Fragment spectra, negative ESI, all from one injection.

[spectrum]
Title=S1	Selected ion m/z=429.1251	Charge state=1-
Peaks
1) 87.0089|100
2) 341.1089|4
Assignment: Composition C15H25O14-; not identified further. Energy setting: 27.5.
Annotated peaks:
  341.1089 C12H21O11- loss of C3H4O3
  87.0089 C3H3O3-

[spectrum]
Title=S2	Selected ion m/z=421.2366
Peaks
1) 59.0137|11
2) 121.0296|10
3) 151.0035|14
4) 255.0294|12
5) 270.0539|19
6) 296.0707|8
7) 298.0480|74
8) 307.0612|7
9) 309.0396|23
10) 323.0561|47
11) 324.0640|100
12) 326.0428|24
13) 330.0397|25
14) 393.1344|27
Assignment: No confident match or formula. Energy setting: 27.5.

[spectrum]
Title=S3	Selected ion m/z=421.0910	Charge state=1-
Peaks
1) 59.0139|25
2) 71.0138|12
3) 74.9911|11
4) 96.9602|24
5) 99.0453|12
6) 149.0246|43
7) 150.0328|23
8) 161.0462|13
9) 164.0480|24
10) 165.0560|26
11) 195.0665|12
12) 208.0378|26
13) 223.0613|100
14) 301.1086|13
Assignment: Likely formula C17H22O10 ([M+Cl]-, ion C17H22ClO10-). Energy setting: 27.5.
Annotated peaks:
  223.0613 C11H11O5-
  208.0378 C10H8O5-•
  195.0665 C10H11O4-
  165.0560 C9H9O3-
  164.0480 C9H8O3-•
  161.0462 C6H9O5-
  150.0328 C8H6O3-•
  149.0246 C8H5O3-
  99.0453 C5H7O2-
  71.0138 C3H3O2-
  59.0139 C2H3O2-

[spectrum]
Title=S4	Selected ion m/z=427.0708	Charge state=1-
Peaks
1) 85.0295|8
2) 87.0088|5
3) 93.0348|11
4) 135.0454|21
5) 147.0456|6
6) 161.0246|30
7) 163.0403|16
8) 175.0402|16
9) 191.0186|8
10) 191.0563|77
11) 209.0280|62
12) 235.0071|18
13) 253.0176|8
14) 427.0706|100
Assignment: Composition C18H19O10S-; not identified further. Class: Organooxygen compounds. Energy setting: 27.5.
Annotated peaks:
  427.0706 C18H19O10S- precursor
  253.0176 C11H9O5S-
  235.0071 C11H7O4S-
  209.0280 C10H9O3S-
  191.0563 C7H11O6-
  191.0186 C10H7O2S-
  175.0402 C10H7O3-
  163.0403 C9H7O3-
  161.0246 C9H5O3-
  147.0456 C9H7O2-
  135.0454 C8H7O2-
  93.0348 C6H5O-
  87.0088 C3H3O3-
  85.0295 C4H5O2-

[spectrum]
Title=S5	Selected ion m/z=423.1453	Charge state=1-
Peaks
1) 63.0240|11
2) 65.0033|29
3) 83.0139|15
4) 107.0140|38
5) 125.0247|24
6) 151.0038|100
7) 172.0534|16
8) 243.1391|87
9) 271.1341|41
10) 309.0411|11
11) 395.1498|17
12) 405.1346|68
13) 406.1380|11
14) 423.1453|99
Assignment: Composition C24H23O7-; not identified further. Energy setting: 27.5.
Annotated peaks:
  423.1453 C24H23O7- precursor
  405.1346 C24H21O6- loss of H2O
  395.1498 C23H23O6- loss of CO
  309.0411 C17H9O6-
  271.1341 C17H19O3-
  243.1391 C16H19O2-
  172.0534 C11H8O2-•
  125.0247 C6H5O3-
  83.0139 C4H3O2-
  65.0033 C4HO-
  63.0240 C5H3-

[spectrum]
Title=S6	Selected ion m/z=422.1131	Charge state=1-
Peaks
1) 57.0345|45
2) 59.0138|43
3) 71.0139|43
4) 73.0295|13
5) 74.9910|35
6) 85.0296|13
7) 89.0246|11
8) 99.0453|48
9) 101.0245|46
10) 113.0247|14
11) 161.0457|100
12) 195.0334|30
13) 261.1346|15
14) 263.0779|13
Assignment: Ion formula probably C16H24NO10S-. Energy setting: 27.5.
Annotated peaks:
  263.0779 C10H15O8-
  261.1346 C12H21O6-
  195.0334 C6H11O5S-
  161.0457 C6H9O5-
  113.0247 C5H5O3-
  101.0245 C4H5O3-
  99.0453 C5H7O2-
  89.0246 C3H5O3-
  85.0296 C4H5O2-
  74.9910 C2H3OS-
  73.0295 C3H5O2-
  71.0139 C3H3O2-
  59.0138 C2H3O2-
  57.0345 C3H5O-

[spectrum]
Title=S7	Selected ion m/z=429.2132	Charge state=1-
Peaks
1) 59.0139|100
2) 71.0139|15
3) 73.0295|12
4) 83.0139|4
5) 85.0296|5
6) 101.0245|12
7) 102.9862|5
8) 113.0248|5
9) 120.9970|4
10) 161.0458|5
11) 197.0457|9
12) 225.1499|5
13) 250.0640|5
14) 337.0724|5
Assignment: Likely formula C21H34O9 ([M-H]-, ion C21H33O9-). Energy setting: 27.5.
Annotated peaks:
  225.1499 C13H21O3-
  197.0457 C9H9O5-
  161.0458 C6H9O5-
  113.0248 C5H5O3-
  101.0245 C4H5O3-
  85.0296 C4H5O2-
  83.0139 C4H3O2-
  73.0295 C3H5O2-
  71.0139 C3H3O2-
  59.0139 C2H3O2-

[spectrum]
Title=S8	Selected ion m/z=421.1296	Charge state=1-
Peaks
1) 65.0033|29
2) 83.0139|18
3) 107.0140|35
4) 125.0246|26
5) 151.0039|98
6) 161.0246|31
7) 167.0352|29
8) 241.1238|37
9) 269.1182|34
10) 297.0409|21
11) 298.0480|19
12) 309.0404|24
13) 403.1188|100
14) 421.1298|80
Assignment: Composition C24H21O7-; not identified further. Energy setting: 27.5.
Annotated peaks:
  421.1298 C24H21O7- precursor
  403.1188 C24H19O6- loss of H2O
  309.0404 C17H9O6-
  298.0480 C16H10O6-•
  297.0409 C16H9O6-
  269.1182 C17H17O3-
  241.1238 C16H17O2-
  167.0352 C8H7O4-
  161.0246 C9H5O3-
  125.0246 C6H5O3-
  83.0139 C4H3O2-
  65.0033 C4HO-

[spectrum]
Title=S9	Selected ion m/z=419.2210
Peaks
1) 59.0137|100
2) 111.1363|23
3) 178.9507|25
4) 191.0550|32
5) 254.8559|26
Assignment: Unknown. Energy setting: 27.5.

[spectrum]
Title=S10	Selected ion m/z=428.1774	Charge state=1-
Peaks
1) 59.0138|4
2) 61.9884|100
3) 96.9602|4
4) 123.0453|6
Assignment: Formula only (level 4): ion C16H30NO12-; adduct uncertain. Energy setting: 27.5.
Annotated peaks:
  123.0453 C7H7O2-

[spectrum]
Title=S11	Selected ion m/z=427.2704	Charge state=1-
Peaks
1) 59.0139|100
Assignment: Composition C23H39O7-; not identified further. Energy setting: 27.5.
Annotated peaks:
  59.0139 C2H3O2-

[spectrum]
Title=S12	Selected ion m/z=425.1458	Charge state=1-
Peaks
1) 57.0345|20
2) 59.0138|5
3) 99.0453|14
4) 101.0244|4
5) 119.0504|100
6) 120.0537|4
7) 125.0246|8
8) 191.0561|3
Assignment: Likely formula C20H26O10 ([M-H]-, ion C20H25O10-). Energy setting: 27.5.
Chance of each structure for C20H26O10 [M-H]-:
  C=Cc1ccc(OC2OC(COC(=O)CC(C)(O)CC(=O)O)C(O)C(O)C2O)cc1 (in silico) (16%)
  none of these (84%)
Annotated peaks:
  125.0246 C6H5O3-
  119.0504 C8H7O-
  101.0244 C4H5O3-
  99.0453 C5H7O2-
  59.0138 C2H3O2-
  57.0345 C3H5O-

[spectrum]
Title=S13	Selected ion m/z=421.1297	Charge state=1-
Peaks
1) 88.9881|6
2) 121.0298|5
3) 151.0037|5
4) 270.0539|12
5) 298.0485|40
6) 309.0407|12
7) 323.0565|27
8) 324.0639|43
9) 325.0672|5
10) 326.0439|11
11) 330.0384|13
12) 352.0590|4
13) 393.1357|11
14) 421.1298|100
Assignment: Ion formula probably C24H21O7-. Energy setting: 27.5.
Annotated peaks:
  421.1298 C24H21O7- precursor
  393.1357 C23H21O6- loss of CO
  326.0439 C17H10O7-•
  324.0639 C18H12O6-•
  323.0565 C18H11O6- loss of C6H10O
  309.0407 C17H9O6-
  298.0485 C16H10O6-•
  270.0539 C15H10O5-•
  121.0298 C7H5O2-
  88.9881 C2HO4-

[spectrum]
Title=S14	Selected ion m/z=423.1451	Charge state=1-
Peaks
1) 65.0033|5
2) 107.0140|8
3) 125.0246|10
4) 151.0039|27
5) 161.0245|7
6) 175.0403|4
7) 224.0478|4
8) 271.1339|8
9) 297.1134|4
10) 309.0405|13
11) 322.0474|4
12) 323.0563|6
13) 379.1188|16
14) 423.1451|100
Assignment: Composition C24H23O7-; not identified further. Energy setting: 27.5.
Annotated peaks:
  423.1451 C24H23O7- precursor
  379.1188 C22H19O6- loss of C2H4O
  323.0563 C18H11O6-
  309.0405 C17H9O6-
  297.1134 C18H17O4-
  271.1339 C17H19O3-
  224.0478 C14H8O3-•
  175.0403 C10H7O3-
  161.0245 C9H5O3-
  125.0246 C6H5O3-
  65.0033 C4HO-

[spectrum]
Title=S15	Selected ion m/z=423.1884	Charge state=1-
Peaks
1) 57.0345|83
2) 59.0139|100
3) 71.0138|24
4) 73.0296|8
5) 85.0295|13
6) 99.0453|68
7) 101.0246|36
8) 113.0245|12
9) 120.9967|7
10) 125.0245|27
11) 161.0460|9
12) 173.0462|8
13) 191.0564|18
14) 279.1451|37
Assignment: Likely formula C18H32O11 ([M-H]-, ion C18H31O11-). Class: Saccharolipids. Energy setting: 27.5.
Annotated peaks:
  279.1451 C12H23O7-
  191.0564 C7H11O6-
  173.0462 C7H9O5-
  161.0460 C6H9O5-
  125.0245 C6H5O3-
  113.0245 C5H5O3-
  101.0246 C4H5O3-
  99.0453 C5H7O2-
  85.0295 C4H5O2-
  73.0296 C3H5O2-
  71.0138 C3H3O2-
  59.0139 C2H3O2-
  57.0345 C3H5O-

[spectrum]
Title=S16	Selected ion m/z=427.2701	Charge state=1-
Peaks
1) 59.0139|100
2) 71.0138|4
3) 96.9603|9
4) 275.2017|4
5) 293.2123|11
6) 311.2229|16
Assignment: Composition C23H39O7-; not identified further. Energy setting: 27.5.
Annotated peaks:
  311.2229 C18H31O4-
  293.2123 C18H29O3-
  59.0139 C2H3O2-

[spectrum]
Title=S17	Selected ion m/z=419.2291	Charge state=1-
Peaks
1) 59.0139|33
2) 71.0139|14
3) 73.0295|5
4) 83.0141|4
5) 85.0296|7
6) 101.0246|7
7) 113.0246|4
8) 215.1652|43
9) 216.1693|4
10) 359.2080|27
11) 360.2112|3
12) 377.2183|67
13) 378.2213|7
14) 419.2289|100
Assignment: Composition C20H35O9-; not identified further. Energy setting: 27.5.
Annotated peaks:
  419.2289 C20H35O9- precursor
  377.2183 C18H33O8- loss of C2H2O
  359.2080 C18H31O7- loss of C2H4O2
  215.1652 C12H23O3-
  113.0246 C5H5O3-
  101.0246 C4H5O3-
  85.0296 C4H5O2-
  83.0141 C4H3O2-
  73.0295 C3H5O2-
  71.0139 C3H3O2-
  59.0139 C2H3O2-

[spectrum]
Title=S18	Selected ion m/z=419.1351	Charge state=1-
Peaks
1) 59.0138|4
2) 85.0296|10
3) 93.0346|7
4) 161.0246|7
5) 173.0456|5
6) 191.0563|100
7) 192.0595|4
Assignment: Likely formula C21H24O9 ([M-H]-, ion C21H23O9-). Energy setting: 27.5.
Annotated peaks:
  191.0563 C7H11O6-
  173.0456 C7H9O5-
  161.0246 C9H5O3-
  93.0346 C6H5O-
  85.0296 C4H5O2-
  59.0138 C2H3O2-

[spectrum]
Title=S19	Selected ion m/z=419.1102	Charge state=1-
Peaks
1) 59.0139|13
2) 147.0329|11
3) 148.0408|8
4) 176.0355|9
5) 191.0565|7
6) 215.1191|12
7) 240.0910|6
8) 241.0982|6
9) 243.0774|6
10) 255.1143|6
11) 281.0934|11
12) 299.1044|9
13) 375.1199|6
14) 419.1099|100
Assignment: Likely formula C19H20N2O9 ([M-H]-, ion C19H19N2O9-). Energy setting: 27.5.
Annotated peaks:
  419.1099 C19H19N2O9- precursor
  375.1199 C18H19N2O7- loss of CO2
  299.1044 C16H15N2O4-
  281.0934 C16H13N2O3-
  255.1143 C15H15N2O2-
  243.0774 C13H11N2O3-
  241.0982 C14H13N2O2-
  240.0910 C14H12N2O2-•
  215.1191 C13H15N2O-
  191.0565 C7H11O6-
  176.0355 C9H6NO3-
  148.0408 C8H6NO2-
  147.0329 C8H5NO2-•
  59.0139 C2H3O2-

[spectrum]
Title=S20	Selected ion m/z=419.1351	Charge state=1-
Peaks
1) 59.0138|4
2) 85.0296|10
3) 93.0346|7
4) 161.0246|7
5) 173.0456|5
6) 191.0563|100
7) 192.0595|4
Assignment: Likely formula C21H24O9 ([M-H]-, ion C21H23O9-). Energy setting: 27.5.
Annotated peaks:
  191.0563 C7H11O6-
  173.0456 C7H9O5-
  161.0246 C9H5O3-
  93.0346 C6H5O-
  85.0296 C4H5O2-
  59.0138 C2H3O2-

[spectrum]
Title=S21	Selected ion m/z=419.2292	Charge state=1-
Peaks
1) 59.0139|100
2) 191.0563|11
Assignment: Ion formula probably C20H35O9-. Energy setting: 27.5.
Annotated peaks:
  191.0563 C7H11O6-
  59.0139 C2H3O2-

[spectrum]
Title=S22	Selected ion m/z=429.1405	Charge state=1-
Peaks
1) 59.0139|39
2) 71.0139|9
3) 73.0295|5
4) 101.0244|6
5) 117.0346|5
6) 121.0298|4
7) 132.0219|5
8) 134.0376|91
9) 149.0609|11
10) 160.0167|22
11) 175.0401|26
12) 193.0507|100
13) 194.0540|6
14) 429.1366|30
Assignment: Likely formula C19H26O11 ([M-H]-, ion C19H25O11-). Energy setting: 27.5.
Chance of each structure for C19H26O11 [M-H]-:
  Regaloside F, COc1cc(C=CC(=O)OCC(O)COC2OC(CO)C(O)C(O)C2O)ccc1O (4%)
  COc1cc(C=CC(=O)O)ccc1OC(CO)COC1OC(CO)C(O)C(O)C1O (in silico) (4%)
  COc1ccc(C=CC(=O)OCC(O)COC2OC(CO)C(O)C(O)C2O)cc1O (in silico) (3%)
  none of these (89%)
Annotated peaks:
  429.1366 C19H25O11- precursor
  193.0507 C10H9O4-
  175.0401 C10H7O3-
  149.0609 C9H9O2-
  134.0376 C8H6O2-•
  121.0298 C7H5O2-
  117.0346 C8H5O-
  101.0244 C4H5O3-
  73.0295 C3H5O2-
  71.0139 C3H3O2-
  59.0139 C2H3O2-

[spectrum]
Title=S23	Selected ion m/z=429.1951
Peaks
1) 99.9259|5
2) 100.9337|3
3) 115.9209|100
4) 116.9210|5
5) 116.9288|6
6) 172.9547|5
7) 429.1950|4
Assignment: Unassigned. Energy setting: 27.5.

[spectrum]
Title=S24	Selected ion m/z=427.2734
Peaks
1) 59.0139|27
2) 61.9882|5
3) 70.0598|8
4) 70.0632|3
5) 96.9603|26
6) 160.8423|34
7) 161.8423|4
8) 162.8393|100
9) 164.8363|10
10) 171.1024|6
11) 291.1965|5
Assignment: No confident match or formula. Energy setting: 27.5.

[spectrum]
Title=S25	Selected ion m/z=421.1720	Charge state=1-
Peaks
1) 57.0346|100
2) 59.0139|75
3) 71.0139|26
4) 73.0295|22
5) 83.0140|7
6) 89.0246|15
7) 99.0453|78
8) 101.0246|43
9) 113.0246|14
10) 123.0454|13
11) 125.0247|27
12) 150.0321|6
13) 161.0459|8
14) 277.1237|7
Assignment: Composition C18H29O11-; not identified further. Energy setting: 27.5.
Annotated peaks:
  161.0459 C6H9O5-
  125.0247 C6H5O3-
  123.0454 C7H7O2-
  113.0246 C5H5O3-
  101.0246 C4H5O3-
  99.0453 C5H7O2-
  89.0246 C3H5O3-
  83.0140 C4H3O2-
  73.0295 C3H5O2-
  71.0139 C3H3O2-
  59.0139 C2H3O2-
  57.0346 C3H5O-

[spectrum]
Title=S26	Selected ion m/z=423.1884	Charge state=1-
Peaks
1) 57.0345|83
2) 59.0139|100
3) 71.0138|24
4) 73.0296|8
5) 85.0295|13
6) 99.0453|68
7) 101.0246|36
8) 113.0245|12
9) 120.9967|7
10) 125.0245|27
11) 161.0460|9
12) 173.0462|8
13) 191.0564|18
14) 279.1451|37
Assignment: Likely formula C18H32O11 ([M-H]-, ion C18H31O11-). Energy setting: 27.5.
Annotated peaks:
  279.1451 C12H23O7-
  191.0564 C7H11O6-
  173.0462 C7H9O5-
  161.0460 C6H9O5-
  125.0245 C6H5O3-
  113.0245 C5H5O3-
  101.0246 C4H5O3-
  99.0453 C5H7O2-
  85.0295 C4H5O2-
  73.0296 C3H5O2-
  71.0138 C3H3O2-
  59.0139 C2H3O2-
  57.0345 C3H5O-

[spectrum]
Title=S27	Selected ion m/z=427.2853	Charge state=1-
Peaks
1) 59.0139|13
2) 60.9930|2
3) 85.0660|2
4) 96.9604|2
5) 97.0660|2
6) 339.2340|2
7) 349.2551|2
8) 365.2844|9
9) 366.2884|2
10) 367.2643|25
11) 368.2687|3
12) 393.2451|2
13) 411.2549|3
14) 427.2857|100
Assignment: Composition C27H39O4-; not identified further. Energy setting: 27.5.
Annotated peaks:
  427.2857 C27H39O4- precursor
  411.2549 C26H35O4- loss of CH4
  393.2451 C26H33O3- loss of CH6O
  367.2643 C25H35O2- loss of C2H4O2
  349.2551 C25H33O- loss of C2H6O3
  339.2340 C23H31O2- loss of C4H8O2
  97.0660 C6H9O-
  85.0660 C5H9O-
  60.9930 CHO3-
  59.0139 C2H3O2-

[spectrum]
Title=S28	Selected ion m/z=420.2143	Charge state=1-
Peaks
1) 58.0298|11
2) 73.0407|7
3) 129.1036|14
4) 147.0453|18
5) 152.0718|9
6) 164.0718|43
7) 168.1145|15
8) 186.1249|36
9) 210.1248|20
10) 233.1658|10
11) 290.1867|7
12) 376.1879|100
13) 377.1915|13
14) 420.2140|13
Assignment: Likely formula C21H31N3O6 ([M-H]-, ion C21H30N3O6-). Energy setting: 27.5.
Chance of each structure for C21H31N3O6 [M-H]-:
  CC(=O)NC(C(=O)NC(CC(C)C)C(=O)NC(Cc1ccccc1)C(=O)O)C(C)O (in silico) (11%)
  CCC(C)C(NC(=O)C(NC(C)=O)C(C)O)C(=O)NC(Cc1ccccc1)C(=O)O (in silico) (5%)
  none of these (84%)
Annotated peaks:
  420.2140 C21H30N3O6- precursor
  376.1879 C19H26N3O5- loss of C2H4O
  233.1658 C14H21N2O-
  210.1248 C10H16N3O2-
  186.1249 C8H16N3O2-
  168.1145 C8H14N3O-
  164.0718 C9H10NO2-
  152.0718 C8H10NO2-
  147.0453 C9H7O2-
  129.1036 C6H13N2O-
  73.0407 C2H5N2O-
  58.0298 C2H4NO-

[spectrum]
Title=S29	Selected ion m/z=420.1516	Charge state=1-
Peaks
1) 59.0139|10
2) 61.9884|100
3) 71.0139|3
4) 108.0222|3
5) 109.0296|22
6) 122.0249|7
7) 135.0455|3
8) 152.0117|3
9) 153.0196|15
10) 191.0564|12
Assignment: Formula only (level 4): ion C17H26NO11-; adduct uncertain. Energy setting: 27.5.
Annotated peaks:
  191.0564 C7H11O6-
  153.0196 C7H5O4-
  122.0249 C6H4NO2-
  109.0296 C6H5O2-
  59.0139 C2H3O2-

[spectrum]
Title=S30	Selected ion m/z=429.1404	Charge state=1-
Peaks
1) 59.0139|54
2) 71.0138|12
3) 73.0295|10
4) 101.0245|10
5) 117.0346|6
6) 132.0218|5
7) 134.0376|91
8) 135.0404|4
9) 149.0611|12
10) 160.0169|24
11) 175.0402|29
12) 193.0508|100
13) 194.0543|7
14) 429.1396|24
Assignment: Likely formula C19H26O11 ([M-H]-, ion C19H25O11-). Energy setting: 27.5.
Chance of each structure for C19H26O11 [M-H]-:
  Regaloside F, COc1cc(C=CC(=O)OCC(O)COC2OC(CO)C(O)C(O)C2O)ccc1O (4%)
  COc1cc(C=CC(=O)O)ccc1OC(CO)COC1OC(CO)C(O)C(O)C1O (in silico) (4%)
  COc1ccc(C=CC(=O)OCC(O)COC2OC(CO)C(O)C(O)C2O)cc1O (in silico) (3%)
  none of these (89%)
Annotated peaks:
  429.1396 C19H25O11- precursor
  193.0508 C10H9O4-
  175.0402 C10H7O3-
  149.0611 C9H9O2-
  134.0376 C8H6O2-•
  117.0346 C8H5O-
  101.0245 C4H5O3-
  73.0295 C3H5O2-
  71.0138 C3H3O2-
  59.0139 C2H3O2-

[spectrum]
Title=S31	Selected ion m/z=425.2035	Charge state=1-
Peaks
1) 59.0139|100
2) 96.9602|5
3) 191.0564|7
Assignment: Formula only (level 4): ion C18H33O11-; adduct uncertain. Energy setting: 27.5.
Annotated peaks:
  191.0564 C7H11O6-
  59.0139 C2H3O2-

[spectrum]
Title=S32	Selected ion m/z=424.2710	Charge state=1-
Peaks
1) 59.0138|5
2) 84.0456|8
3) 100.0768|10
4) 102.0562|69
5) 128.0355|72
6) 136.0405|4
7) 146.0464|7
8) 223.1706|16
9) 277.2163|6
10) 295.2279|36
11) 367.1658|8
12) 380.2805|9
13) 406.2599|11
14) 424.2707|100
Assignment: Composition C23H38NO6-; not identified further. Energy setting: 27.5.
Annotated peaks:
  424.2707 C23H38NO6- precursor
  406.2599 C23H36NO5- loss of H2O
  380.2805 C22H38NO4- loss of CO2
  295.2279 C18H31O3-
  223.1706 C14H23O2-
  146.0464 C5H8NO4-
  136.0405 C7H6NO2-
  128.0355 C5H6NO3-
  102.0562 C4H8NO2-
  100.0768 C5H10NO-
  84.0456 C4H6NO-
  59.0138 C2H3O2-

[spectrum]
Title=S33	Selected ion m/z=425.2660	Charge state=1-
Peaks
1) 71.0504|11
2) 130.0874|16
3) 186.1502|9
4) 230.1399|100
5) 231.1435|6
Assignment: Likely formula C22H38N2O6 ([M-H]-, ion C22H37N2O6-). Energy setting: 27.5.
Chance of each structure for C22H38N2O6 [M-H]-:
  Angolide, CCC(C)C1N=C(O)C(C(C)C)OC(=O)C(C(C)CC)N=C(O)C(C(C)C)OC1=O (34%)
  CC(C)CC1NC(=O)C(C(C)C)OC(=O)C(CC(C)C)NC(=O)C(C(C)C)OC1=O (in silico) (6%)
  CC(C)C1OC(=O)C(C(C)C)N(C)C(=O)C(C(C)C)OC(=O)C(C(C)C)N(C)C1=O (6%)
  none of these (54%)
Annotated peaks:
  230.1399 C11H20NO4-
  186.1502 C10H20NO2-
  130.0874 C6H12NO2-
  71.0504 C4H7O-

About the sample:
Species named by the depositors: Juncus setchuensis
Acquired on: Q Exactive
Data set: Reference metabolome of Juncus setchuensis, several tissues, redundant spectra removed
